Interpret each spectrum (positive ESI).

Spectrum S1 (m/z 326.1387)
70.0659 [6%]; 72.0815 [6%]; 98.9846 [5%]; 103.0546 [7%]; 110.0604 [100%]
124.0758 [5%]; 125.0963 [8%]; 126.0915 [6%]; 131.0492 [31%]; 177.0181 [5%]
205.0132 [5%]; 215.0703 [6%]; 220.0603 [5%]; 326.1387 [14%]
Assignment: Composition C19H20NO4+; not identified further. Estimated probability 0.95. CE 27.5.
Peak assignments: 326.1387 = precursor; 220.0603 = C11H10NO4+; 215.0703 = C13H11O3+; 177.0181 = C9H5O4+; 131.0492 = C9H7O+; 126.0915 = C7H12NO+; 125.0963 = C8H13O+; 124.0758 = C7H10NO+; 110.0604 = C6H8NO+; 103.0546 = C8H7+; 72.0815 = C4H10N+; 70.0659 = C4H8N+

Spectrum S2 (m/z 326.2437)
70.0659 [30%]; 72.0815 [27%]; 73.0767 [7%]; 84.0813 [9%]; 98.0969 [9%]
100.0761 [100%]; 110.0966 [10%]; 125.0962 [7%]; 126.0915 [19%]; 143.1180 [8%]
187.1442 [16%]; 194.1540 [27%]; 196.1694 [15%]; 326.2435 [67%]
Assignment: Ion C17H32N3O3+, likely [M+H]+ of C17H31N3O3; structure open. Estimated probability 0.83. CE 27.5.
Peak assignments: 326.2435 = precursor; 196.1694 = C12H22NO+; 194.1540 = C12H20NO+; 187.1442 = C9H19N2O2+; 143.1180 = C7H15N2O+; 126.0915 = C7H12NO+; 125.0962 = C8H13O+; 110.0966 = C7H12N+; 100.0761 = C5H10NO+; 98.0969 = C6H12N+; 84.0813 = C5H10N+; 73.0767 = C3H9N2+; 72.0815 = C4H10N+; 70.0659 = C4H8N+

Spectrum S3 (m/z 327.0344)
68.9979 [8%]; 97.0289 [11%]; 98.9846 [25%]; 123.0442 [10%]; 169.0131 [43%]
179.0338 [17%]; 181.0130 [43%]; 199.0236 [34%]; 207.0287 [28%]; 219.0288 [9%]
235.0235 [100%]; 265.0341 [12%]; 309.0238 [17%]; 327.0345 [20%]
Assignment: Best ion formula, uncertain: C13H11O10+. Estimated probability 0.85. CE 27.5.
Peak assignments: 327.0345 = precursor; 309.0238 = C13H9O9+ loss of H2O; 265.0341 = C12H9O7+ loss of CH2O3; 235.0235 = C11H7O6+ loss of C2H4O4; 219.0288 = C11H7O5+; 207.0287 = C10H7O5+; 199.0236 = C8H7O6+; 181.0130 = C8H5O5+; 179.0338 = C9H7O4+; 169.0131 = C7H5O5+; 123.0442 = C7H7O2+; 97.0289 = C5H5O2+; 68.9979 = C3HO2+

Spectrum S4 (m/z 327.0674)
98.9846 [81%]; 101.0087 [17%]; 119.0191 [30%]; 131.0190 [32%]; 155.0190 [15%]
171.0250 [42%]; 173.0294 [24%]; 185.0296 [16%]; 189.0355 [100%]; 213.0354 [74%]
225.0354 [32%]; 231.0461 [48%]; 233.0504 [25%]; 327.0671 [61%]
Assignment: No confident match or formula. CE 27.5.

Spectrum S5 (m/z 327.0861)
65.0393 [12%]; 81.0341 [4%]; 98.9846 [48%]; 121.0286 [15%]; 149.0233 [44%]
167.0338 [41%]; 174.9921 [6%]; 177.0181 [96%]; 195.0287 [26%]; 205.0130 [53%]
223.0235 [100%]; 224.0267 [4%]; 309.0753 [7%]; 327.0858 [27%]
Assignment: Ion C18H15O6+, likely [M+H]+ of C18H14O6; structure open. Estimated probability 0.84. CE 27.5.
Peak assignments: 327.0858 = precursor; 309.0753 = C18H13O5+ loss of H2O; 223.0235 = C10H7O6+; 195.0287 = C9H7O5+; 177.0181 = C9H5O4+; 167.0338 = C8H7O4+; 149.0233 = C8H5O3+; 121.0286 = C7H5O2+; 65.0393 = C5H5+

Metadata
Species named by the depositors: Scutellaria barbata
Mass spectrometer: Q Exactive
Dataset: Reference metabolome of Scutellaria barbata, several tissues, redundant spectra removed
